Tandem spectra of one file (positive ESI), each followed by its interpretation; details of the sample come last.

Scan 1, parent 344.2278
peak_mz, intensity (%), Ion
89.0597, 100, C4H9O2+
90.0630, 4, 
107.0492, 3, 
133.0861, 59, C6H13O3+
134.0895, 4, 
177.1123, 11, C8H17O4+
187.1080, 6, 
327.2013, 22, C14H31O8+
328.2046, 4, 
heptaethylene glycol, OCCOCCOCCOCCOCCOCCOCCO; C14H30O8, [M+NH4]+. No standard was run. Likely class: Organooxygen compounds. Estimated probability 0.96. Retention 2.2 min.
Structure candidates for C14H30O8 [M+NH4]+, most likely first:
- heptaethylene glycol, OCCOCCOCCOCCOCCOCCOCCO 0.96
- something else 0.04

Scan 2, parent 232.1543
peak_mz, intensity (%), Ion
59.0191, 5, 
70.0652, 6, 
72.0812, 9, 
84.9597, 6, 
86.0966, 12, 
97.0650, 13, C6H9O+
99.0441, 6, C5H7O2+
111.0806, 63, C7H11O+
139.0757, 100, C8H11O2+
155.1065, 7, C9H15O2+
157.0862, 18, C8H13O3+
158.0966, 16, 
164.9209, 10, 
164.9305, 7, 
166.8272, 6, 
169.0855, 6, C9H13O3+
172.1333, 7, C9H18NO2+
179.1072, 11, C11H15O2+
208.9556, 14, 
215.0917, 7, 
217.1075, 9, 
Ion C11H22NO4+, likely [M+NH4]+ of C11H18O4; structure open. Estimated probability 0.92. Retention 2.2 min.
Structure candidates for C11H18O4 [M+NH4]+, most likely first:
- 8-oxo-8-prop-2-enoxyoctanoic acid, C=CCOC(=O)CCCCCCC(=O)O 0.08
- 1,5-dioxacyclotridecane-6,13-dione, O=C1CCCCCCC(=O)OCCCO1 0.08
- 2-methyl-1,4-dioxacyclododecane-5,12-dione, CC1COC(=O)CCCCCCC(=O)O1 0.05
- something else 0.79

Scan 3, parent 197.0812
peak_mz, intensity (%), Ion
55.0183, 3, 
73.0286, 27, C3H5O2+
95.0492, 3, 
95.0855, 4, 
106.9919, 9, 
110.0363, 3, 
123.0806, 3, 
125.0027, 9, 
125.0599, 34, C7H9O2+
126.0636, 3, 
135.0806, 4, 
137.0962, 5, 
151.0391, 100, C8H7O3+
151.0755, 3, 
152.0426, 10, 
158.0029, 8, 
174.9850, 4, 
179.0704, 39, C10H11O3+
180.0739, 4, 
181.0858, 7, 
197.0812, 14, C10H13O4+ precursor
Ion C10H13O4+, likely [M+H]+ of C10H12O4; structure open. Likely class: Organooxygen compounds. Estimated probability 0.99. Retention 2.2 min.
Structure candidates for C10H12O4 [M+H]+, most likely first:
- beta-Hydroxypropiovanillone, COc1cc(C(=O)CCO)ccc1O 0.12
- something else 0.88

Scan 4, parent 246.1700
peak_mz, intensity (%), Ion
86.0965, 100, 
87.0998, 15, 
91.8892, 5, 
95.0492, 16, C6H7O+
95.0858, 4, 
99.0441, 39, C5H7O2+
109.0649, 13, C7H9O+
123.0807, 4, C8H11O+
124.0872, 49, 
132.1027, 4, 
133.1017, 8, C10H13+
135.0806, 18, C9H11O+
151.0756, 4, 
151.1119, 11, C10H15O+
153.0911, 20, C9H13O2+
165.1136, 3, 
169.1224, 17, C10H17O2+
175.1125, 8, C12H15O+
193.1229, 15, C12H17O2+
211.0972, 4, 
211.1330, 23, C12H19O3+
212.1365, 5, 
224.9278, 7, 
Ion formula C12H24NO4+; adduct and structure open. Estimated probability 1.00. Retention 2.2 min.

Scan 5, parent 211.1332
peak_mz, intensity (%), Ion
71.0493, 14, C4H7O+
88.0757, 3, 
93.0699, 7, C7H9+
95.0491, 70, C6H7O+
95.0855, 7, C7H11+
96.0525, 4, 
99.0441, 100, C5H7O2+
100.0474, 8, 
105.0337, 3, 
107.0855, 5, C8H11+
109.0649, 27, C7H9O+
111.0806, 5, C7H11O+
133.1015, 10, C10H13+
135.0806, 15, C9H11O+
149.0598, 6, C9H9O2+
150.0915, 4, 
151.1118, 12, C10H15O+
153.0911, 33, C9H13O2+
169.1224, 29, C10H17O2+
175.1120, 3, 
193.1227, 3, 
211.1328, 7, C12H19O3+ precursor
Ion formula C12H19O3+; adduct and structure open. Estimated probability 1.00. Retention 2.3 min.

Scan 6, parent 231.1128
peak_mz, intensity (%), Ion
74.0239, 6, C2H4NO2+
130.0654, 16, C9H8N+ indolylmethyl (quinolinium)
144.0809, 7, C10H10N+
146.0602, 12, C9H8NO+
154.0652, 6, C11H8N+
158.0964, 100, C11H12N+
159.0997, 12, 
168.0808, 17, C12H10N+
188.0708, 27, C11H10NO2+
189.0742, 4, 
214.0864, 24, C13H12NO2+
215.0897, 5, 
231.1127, 13, C13H15N2O2+ precursor
Putatively Tetrahydroharman-3-carboxylic acid (C13H14N2O2, [M+H]+): CC1NC(C(=O)O)Cc2c1[nH]c1ccccc21. (Alkaloids and derivatives > Harmala alkaloids). Retention 2.3 min.

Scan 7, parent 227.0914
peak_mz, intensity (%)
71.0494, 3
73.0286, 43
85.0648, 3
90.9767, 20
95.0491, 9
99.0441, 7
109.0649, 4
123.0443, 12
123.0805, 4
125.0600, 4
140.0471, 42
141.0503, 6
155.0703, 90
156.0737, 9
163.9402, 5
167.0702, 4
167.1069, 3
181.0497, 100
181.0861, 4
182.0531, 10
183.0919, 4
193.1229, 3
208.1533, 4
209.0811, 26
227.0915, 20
Unknown. Retention 2.4 min.

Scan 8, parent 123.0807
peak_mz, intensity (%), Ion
56.9652, 26, 
67.0546, 16, C5H7+
70.0128, 32, 
79.0180, 100, C5H3O+
79.0544, 20, C6H7+
81.0700, 9, C6H9+
82.0139, 3, 
88.0232, 36, 
91.8887, 5, 
94.0652, 3, 
95.0492, 13, C6H7O+
95.0856, 17, C7H11+
96.0444, 4, 
96.0889, 3, 
100.0243, 18, 
105.0699, 4, 
118.0351, 5, 
123.0806, 52, C8H11O+ precursor
Ion C8H11O+, likely [M+H]+ of C8H10O; structure open. Estimated probability 0.95. Retention 2.4 min.

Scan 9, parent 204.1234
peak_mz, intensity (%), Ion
79.0544, 8, C6H7+
81.0700, 20, C6H9+
95.0855, 22, C7H11+
105.0699, 8, C8H9+
123.0806, 100, C8H11O+
124.0840, 10, 
141.0912, 40, C8H13O2+
142.0945, 3, 
151.0754, 30, C9H11O2+
152.0787, 4, 
159.0440, 4, 
159.1016, 5, C8H15O3+
169.0860, 38, C9H13O3+
170.0894, 4, 
187.0967, 78, C9H15O4+
188.1001, 9, 
Ion C9H18NO4+, likely [M+NH4]+ of C9H14O4; structure open. Estimated probability 0.98. Retention 2.4 min.

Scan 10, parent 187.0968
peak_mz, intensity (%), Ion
79.0544, 14, C6H7+
81.0700, 28, C6H9+
95.0855, 45, C7H11+
96.0888, 3, 
105.0700, 13, C8H9+
123.0806, 100, C8H11O+
124.0840, 9, 
125.0964, 3, 
141.0913, 17, C8H13O2+
151.0755, 19, C9H11O2+
169.0860, 8, C9H13O3+
187.0968, 8, C9H15O4+ precursor
Ion formula C9H15O4+; adduct and structure open. Estimated probability 1.00. Retention 2.4 min.

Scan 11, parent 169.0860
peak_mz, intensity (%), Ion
57.0340, 6, C3H5O+
67.0546, 10, C5H7+
79.0544, 34, C6H7+
81.0700, 52, C6H9+
88.9526, 5, 
93.0700, 8, C7H9+
95.0856, 100, C7H11+
96.0890, 8, 
97.0649, 6, C6H9O+
100.1121, 5, 
105.0700, 20, C8H9+
107.0857, 10, C8H11+
109.0649, 32, C7H9O+
111.0441, 18, C6H7O2+
111.0806, 21, C7H11O+
118.0350, 6, 
123.0806, 86, C8H11O+
124.0841, 10, 
124.1124, 5, 
125.0965, 9, C8H13O+
127.0757, 5, C7H11O2+
128.0196, 14, 
141.0913, 5, C8H13O2+
146.0301, 13, 
147.0250, 4, 
151.0755, 18, C9H11O2+
153.0914, 5, 
169.0863, 12, C9H13O3+ precursor
Ion formula C9H13O3+; adduct and structure open. Estimated probability 1.00. Retention 2.4 min.

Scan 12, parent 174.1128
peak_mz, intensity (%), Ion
86.0965, 100, C5H12N+
87.0999, 6, 
95.0854, 4, 
97.0077, 4, 
97.0651, 4, C6H9O+
100.1120, 17, C6H14N+
101.1156, 3, 
106.9921, 16, 
125.0027, 26, 
128.1071, 22, C7H14NO+
128.1435, 10, 
130.0653, 10, 
132.1021, 30, C6H14NO2+
146.0603, 5, 
158.0029, 9, 
174.1126, 9, C8H16NO3+ precursor
Ion C8H16NO3+, likely [M+H]+ of C8H15NO3; structure open. Likely class: Carboxylic acids and derivatives. Estimated probability 0.98. Retention 2.4 min.
Structure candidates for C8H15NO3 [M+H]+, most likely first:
- N-acetyl-l-leucine, CC(=O)NC(CC(C)C)C(=O)O 0.44
- N-Acetyl-allo-isoleucine, CCC(C)C(NC(C)=O)C(=O)O 0.07
- N-acetyl-d-norleucine, CCCCC(NC(C)=O)C(=O)O 0.06
- something else 0.43

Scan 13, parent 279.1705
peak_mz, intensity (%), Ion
69.0702, 4, 
86.0965, 100, C5H12N+
87.0998, 7, 
108.0443, 4, C6H6NO+
120.0809, 10, C8H10N+
124.0871, 10, 
156.0114, 7, 
166.0864, 7, C9H12NO2+
204.0440, 18, 
279.1707, 4, C15H23N2O3+ precursor
Ion C15H23N2O3+, likely [M+H]+ of C15H22N2O3; structure open. Likely class: Carboxylic acids and derivatives. Estimated probability 0.98. Retention 2.5 min.
Structure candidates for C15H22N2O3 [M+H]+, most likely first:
- H-Ile-Phe, CCC(C)C(N)C(=O)NC(Cc1ccccc1)C(=O)O 0.16
- H-Leu-Phe-OH, CC(C)CC(N)C(=O)NC(Cc1ccccc1)C(=O)O 0.12
- something else 0.72

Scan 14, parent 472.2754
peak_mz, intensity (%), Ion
69.0338, 22, C4H5O+
70.0655, 6, 
73.0286, 6, C3H5O2+
83.0492, 14, C5H7O+
86.0965, 9, 
87.0441, 51, C4H7O2+
89.0597, 100, C4H9O2+
90.0631, 4, 
95.0490, 4, C6H7O+
99.0441, 42, C5H7O2+
111.0441, 31, C6H7O2+
125.0596, 15, C7H9O2+
129.0549, 4, C6H9O3+
131.0706, 7, C6H11O3+
133.0861, 55, C6H13O3+
137.0600, 5, C8H9O2+
151.0965, 11, C6H15O4+
155.0704, 23, C8H11O3+
156.0737, 4, 
173.0809, 5, C8H13O4+
175.0966, 6, C8H15O4+
177.1124, 5, C8H17O4+
195.1232, 5, C8H19O5+
199.0971, 4, 
261.1336, 5, 
305.1593, 6, 
455.2488, 15, C20H39O11+
456.2526, 4, 
Ion C20H42NO11+, likely [M+NH4]+ of C20H38O11; structure open. Estimated probability 0.97. Retention 2.5 min.
Structure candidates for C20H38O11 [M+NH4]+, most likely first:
- OCCOCCOCCOCCOC1COC2C(OCCOCCOCCO)COC12 (in silico) 0.12
- OCCOCCOCCOCCOC=COC=COCCOCCOCCOCCO (in silico) 0.03
- something else 0.85

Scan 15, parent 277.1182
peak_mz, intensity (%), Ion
58.0655, 1, 
80.9479, 1, 
81.0700, 1, 
86.0965, 32, C5H12N+
91.8891, 1, 
97.0648, 3, C6H9O+
99.0440, 2, C5H7O2+
107.0857, 1, 
109.0650, 1, 
115.0755, 1, 
120.0809, 2, C8H10N+
123.1169, 2, 
124.0870, 4, 
125.0597, 1, 
156.0114, 2, 
160.0757, 1, C10H10NO+
166.0861, 2, C9H12NO2+
171.1251, 3, 
185.1077, 3, C12H13N2+
204.0438, 5, 
214.1437, 1, 
216.1229, 1, 
231.1127, 21, C13H15N2O2+
232.1160, 3, 
241.1433, 1, 
243.1229, 1, 
258.1703, 1, 
277.1181, 100, C14H17N2O4+ precursor
Ion C14H17N2O4+, likely [M+H]+ of C14H16N2O4; structure open. Estimated probability 0.78. Retention 2.5 min.

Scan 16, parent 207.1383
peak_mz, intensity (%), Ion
71.0495, 11, C4H7O+
81.0699, 9, C6H9+
84.9598, 84, 
93.0698, 19, C7H9+
99.0441, 20, C5H7O2+
99.0805, 16, C6H11O+
102.9703, 11, 
105.0700, 14, C8H9+
107.0856, 30, C8H11+
109.0649, 13, C7H9O+
109.1013, 13, C8H13+
119.0857, 9, C9H11+
123.0806, 25, C8H11O+
123.1169, 10, C9H15+
125.0964, 10, C8H13O+
125.9865, 22, 
131.0855, 9, C10H11+
133.1014, 22, C10H13+
135.0807, 12, C9H11O+
139.1119, 10, C9H15O+
143.9969, 31, 
147.0809, 9, C10H11O+
149.0962, 100, C10H13O+
150.0997, 9, 
151.0754, 17, C9H11O2+
165.1278, 11, C11H17O+
184.9694, 25, 
207.1380, 39, C13H19O2+ precursor
Ion formula C13H19O2+; adduct and structure open. Estimated probability 0.99. Retention 2.5 min.

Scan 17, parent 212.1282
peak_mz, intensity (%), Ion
71.0494, 3, 
81.0701, 3, 
87.0441, 3, 
88.0756, 8, C4H10NO+
93.0699, 5, C7H9+
95.0854, 3, 
96.0808, 4, C6H10N+
99.0441, 9, C5H7O2+
107.0855, 4, 
109.0648, 7, C7H9O+
119.0857, 3, 
124.0759, 100, C7H10NO+
125.0793, 6, 
126.0915, 6, C7H12NO+
133.1014, 3, 
135.0807, 5, C9H11O+
137.0964, 4, 
138.0916, 25, C8H12NO+
153.0910, 11, C9H13O2+
155.1068, 3, 
166.1229, 8, C10H16NO+
176.1072, 5, C11H14NO+
194.1180, 11, C11H16NO2+
195.1021, 3, 
195.1383, 4, 
196.1339, 4, 
212.1285, 19, C11H18NO3+ precursor
Ion formula C11H18NO3+; adduct and structure open. Estimated probability 0.99. Retention 2.5 min.

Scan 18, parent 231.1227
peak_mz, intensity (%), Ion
55.0547, 18, C4H7+
57.0339, 11, C3H5O+
69.0702, 14, C5H9+
72.0810, 15, 
79.0543, 6, C6H7+
81.0701, 8, C6H9+
83.0856, 100, C6H11+
86.0965, 10, 
93.0699, 14, C7H9+
95.0855, 8, C7H11+
97.0648, 7, C6H9O+
99.0440, 10, C5H7O2+
107.0856, 9, C8H11+
111.0805, 40, C7H11O+
121.1014, 20, C9H13+
129.0912, 9, C7H13O2+
131.0858, 8, C10H11+
133.1012, 6, C10H13+
149.0963, 11, C10H13O+
157.0859, 33, C8H13O3+
167.1067, 15, C10H15O2+
175.0966, 49, C8H15O4+
176.0999, 7, 
184.1701, 20, 
185.1730, 6, 
208.9552, 8, 
213.1126, 23, C11H17O4+
231.1228, 40, C11H19O5+ precursor
Level 4: C11H19O5+. Retention 2.6 min.

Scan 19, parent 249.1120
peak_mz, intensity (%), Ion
83.0856, 4, C6H11+
111.0806, 3, C7H11O+
128.0622, 3, C10H8+•
129.0701, 7, C10H9+
131.0858, 13, C10H11+
141.0702, 3, C11H9+
143.0858, 3, C11H11+
144.0574, 2, 
145.0649, 4, C10H9O+
157.0649, 7, C11H9O+
159.0805, 27, C11H11O+
160.0836, 3, 
161.0961, 8, C11H13O+
171.0806, 4, C12H11O+
173.0601, 3, C11H9O2+
175.0757, 3, C11H11O2+
175.0966, 2, 
187.0757, 19, C12H11O2+
188.0780, 3, 
189.0913, 9, C12H13O2+
203.0704, 2, C12H11O3+
204.0784, 9, C12H12O3+•
213.1125, 3, 
216.0782, 2, 
219.1014, 4, C13H15O3+
221.1174, 4, C13H17O3+
231.1016, 7, C14H15O3+
249.1121, 100, C14H17O4+ precursor
Ion formula C14H17O4+; adduct and structure open. Estimated probability 1.00. Retention 2.6 min.

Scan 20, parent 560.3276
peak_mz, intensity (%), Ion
69.0338, 15, C4H5O+
73.0287, 5, C3H5O2+
83.0493, 9, C5H7O+
87.0441, 36, C4H7O2+
89.0597, 100, C4H9O2+
90.0631, 3, 
95.0491, 4, 
99.0441, 36, C5H7O2+
111.0442, 17, C6H7O2+
125.0600, 9, C7H9O2+
129.0549, 4, C6H9O3+
131.0704, 5, C6H11O3+
133.0862, 53, C6H13O3+
134.0895, 4, 
137.0599, 6, C8H9O2+
155.0704, 18, C8H11O3+
173.0811, 4, 
175.0967, 4, 
177.1122, 7, C8H17O4+
195.1231, 4, 
199.0972, 3, 
543.3022, 3, 
Ion C24H50NO13+, likely [M+NH4]+ of C24H46O13; structure open. Estimated probability 0.98. Retention 2.6 min.

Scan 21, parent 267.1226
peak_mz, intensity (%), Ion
129.0699, 5, C10H9+
131.0857, 8, C10H11+
157.0648, 4, 
159.0804, 18, C11H11O+
161.0961, 5, C11H13O+
171.0807, 3, 
187.0755, 14, C12H11O2+
189.0912, 7, C12H13O2+
204.0786, 4, 
219.1017, 4, C13H15O3+
221.1169, 4, 
231.1013, 5, C14H15O3+
231.1382, 3, 
245.0310, 4, 
249.1120, 100, C14H17O4+
250.1155, 17, 
267.1205, 4, C14H19O5+ precursor
Ion C14H19O5+, likely [M+H]+ of C14H18O5; structure open. Estimated probability 0.95. Retention 2.6 min.

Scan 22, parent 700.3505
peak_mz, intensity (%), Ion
70.0654, 55, C4H8N+
78.9172, 3, 
86.0965, 10, C5H12N+
91.8884, 10, 
93.0198, 4, 
98.0503, 4, 
102.0551, 6, C4H8NO2+
115.0504, 7, C4H7N2O2+
129.1024, 5, C6H13N2O+
134.8538, 4, 
136.0507, 4, C6H6N3O+
138.1715, 4, 
201.1237, 21, C9H17N2O3+
229.1185, 12, C10H17N2O4+
229.1546, 100, C11H21N2O3+
230.1579, 11, 
244.0928, 6, C9H14N3O5+
256.2693, 4, 
286.1394, 6, C12H20N3O5+
325.9421, 4, 
510.9587, 5, 
Ion C30H50N7O12+, likely [M+H]+ of C30H49N7O12; structure open. Likely class: Polypeptides. Estimated probability 0.93. Retention 2.7 min.

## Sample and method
Organism or sample type: Homo sapiens
Mass spectrometer: Q Exactive
Preparation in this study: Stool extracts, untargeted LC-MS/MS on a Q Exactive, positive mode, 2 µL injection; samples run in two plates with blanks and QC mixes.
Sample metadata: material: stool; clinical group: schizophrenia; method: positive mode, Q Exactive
Dataset: Schizophrenia and aging study
